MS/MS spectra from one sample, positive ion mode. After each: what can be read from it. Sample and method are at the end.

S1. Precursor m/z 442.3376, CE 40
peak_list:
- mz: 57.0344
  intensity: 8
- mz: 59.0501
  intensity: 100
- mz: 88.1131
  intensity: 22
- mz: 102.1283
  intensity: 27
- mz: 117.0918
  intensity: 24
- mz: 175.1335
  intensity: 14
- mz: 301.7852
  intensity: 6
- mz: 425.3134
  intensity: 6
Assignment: The ion is C21H48NO8+. Likely class: Organooxygen compounds. It comes off at 36 s.
Peak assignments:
57.0344: C3H5O+
59.0501: C3H7O+
117.0918: C6H13O2+
175.1335: C9H19O3+
425.3134: C21H45O8+ loss of NH3

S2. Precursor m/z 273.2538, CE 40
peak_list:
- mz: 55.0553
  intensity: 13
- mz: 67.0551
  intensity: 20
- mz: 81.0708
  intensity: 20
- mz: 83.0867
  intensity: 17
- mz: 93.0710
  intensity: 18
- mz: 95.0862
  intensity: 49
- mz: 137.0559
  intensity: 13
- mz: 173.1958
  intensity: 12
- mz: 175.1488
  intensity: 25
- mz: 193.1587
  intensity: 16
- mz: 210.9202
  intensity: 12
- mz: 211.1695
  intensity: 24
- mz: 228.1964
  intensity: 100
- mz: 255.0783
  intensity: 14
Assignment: The ion is C15H33N2O2+. This ion alone may not settle the call. It comes off at 35 s.
Peak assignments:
55.0553: C4H7+
67.0551: C5H7+
81.0708: C6H9+
83.0867: C6H11+
93.0710: C7H9+
95.0862: C7H11+
228.1964: C13H26NO2+ loss of C2H7N

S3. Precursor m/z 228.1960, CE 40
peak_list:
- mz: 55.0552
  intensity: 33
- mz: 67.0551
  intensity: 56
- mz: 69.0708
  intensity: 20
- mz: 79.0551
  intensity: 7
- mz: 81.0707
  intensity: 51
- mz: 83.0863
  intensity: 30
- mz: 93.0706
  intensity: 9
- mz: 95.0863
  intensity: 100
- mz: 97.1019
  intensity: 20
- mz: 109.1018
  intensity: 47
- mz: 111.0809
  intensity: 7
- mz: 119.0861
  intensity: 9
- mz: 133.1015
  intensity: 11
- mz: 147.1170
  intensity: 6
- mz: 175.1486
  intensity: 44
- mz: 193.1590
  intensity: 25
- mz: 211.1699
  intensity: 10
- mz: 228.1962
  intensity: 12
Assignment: The ion is C13H26NO2+. It comes off at 36 s.
Peak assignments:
55.0552: C4H7+
67.0551: C5H7+
69.0708: C5H9+
79.0551: C6H7+
81.0707: C6H9+
83.0863: C6H11+
93.0706: C7H9+
95.0863: C7H11+
97.1019: C7H13+
109.1018: C8H13+
111.0809: C7H11O+
119.0861: C9H11+
133.1015: C10H13+ loss of C3H13NO2
147.1170: C11H15+ loss of C2H11NO2
175.1486: C13H19+ loss of 2 H2O + NH3
211.1699: C13H23O2+ loss of NH3
228.1962: precursor

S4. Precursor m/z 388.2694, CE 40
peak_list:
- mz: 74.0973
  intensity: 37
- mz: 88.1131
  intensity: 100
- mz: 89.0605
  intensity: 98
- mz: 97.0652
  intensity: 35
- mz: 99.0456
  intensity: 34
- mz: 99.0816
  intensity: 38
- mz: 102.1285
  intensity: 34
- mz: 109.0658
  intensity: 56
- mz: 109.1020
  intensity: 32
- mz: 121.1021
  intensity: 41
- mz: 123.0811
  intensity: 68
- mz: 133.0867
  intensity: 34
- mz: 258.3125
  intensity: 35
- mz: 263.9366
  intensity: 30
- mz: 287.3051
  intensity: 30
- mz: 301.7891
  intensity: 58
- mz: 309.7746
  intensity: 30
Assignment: Best ion formula, uncertain: C20H38NO6+. It comes off at 36 s.
Peak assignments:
74.0973: C4H12N+
88.1131: C5H14N+
89.0605: C4H9O2+
97.0652: C6H9O+
99.0456: C5H7O2+
99.0816: C6H11O+
102.1285: C6H16N+
109.0658: C7H9O+
109.1020: C8H13+
121.1021: C9H13+
123.0811: C8H11O+
133.0867: C6H13O3+

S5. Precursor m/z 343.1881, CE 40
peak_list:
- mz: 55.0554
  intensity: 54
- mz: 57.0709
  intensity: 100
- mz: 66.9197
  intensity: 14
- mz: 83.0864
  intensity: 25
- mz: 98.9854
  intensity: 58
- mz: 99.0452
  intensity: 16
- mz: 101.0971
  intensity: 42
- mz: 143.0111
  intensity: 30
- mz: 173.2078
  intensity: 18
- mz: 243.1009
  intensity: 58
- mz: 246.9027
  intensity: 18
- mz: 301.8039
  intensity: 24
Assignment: Ion C14H32O7P+, likely [M+H]+ of C14H31O7P; structure open. Likely class: Organic phosphoric acids and derivatives. It comes off at 37 s.
Peak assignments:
55.0554: C4H7+
57.0709: C4H9+
83.0864: C6H11+
98.9854: H4O4P+
99.0452: C5H7O2+
101.0971: C6H13O+
143.0111: C2H8O5P+
243.1009: C8H20O6P+
Possible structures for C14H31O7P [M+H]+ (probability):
bis(2-butoxyethyl) 2-hydroxyethyl phosphate, CCCCOCCOP(=O)(OCCO)OCCOCCCC (0.30)
CCCCOCCOCCOP(=O)(O)OCCOCCCC (in silico) (0.11)
something else (0.59)

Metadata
Source: Homo sapiens
Instrument: Thermo Q Exactive HF hybrid Orbitrap
Study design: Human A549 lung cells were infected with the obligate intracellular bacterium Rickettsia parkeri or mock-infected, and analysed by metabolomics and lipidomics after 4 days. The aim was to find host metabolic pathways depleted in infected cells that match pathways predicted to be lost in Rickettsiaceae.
Run details: treatment: mock infection (DMEM only); time: 4 days; material: A549 cells; strain: A549
Data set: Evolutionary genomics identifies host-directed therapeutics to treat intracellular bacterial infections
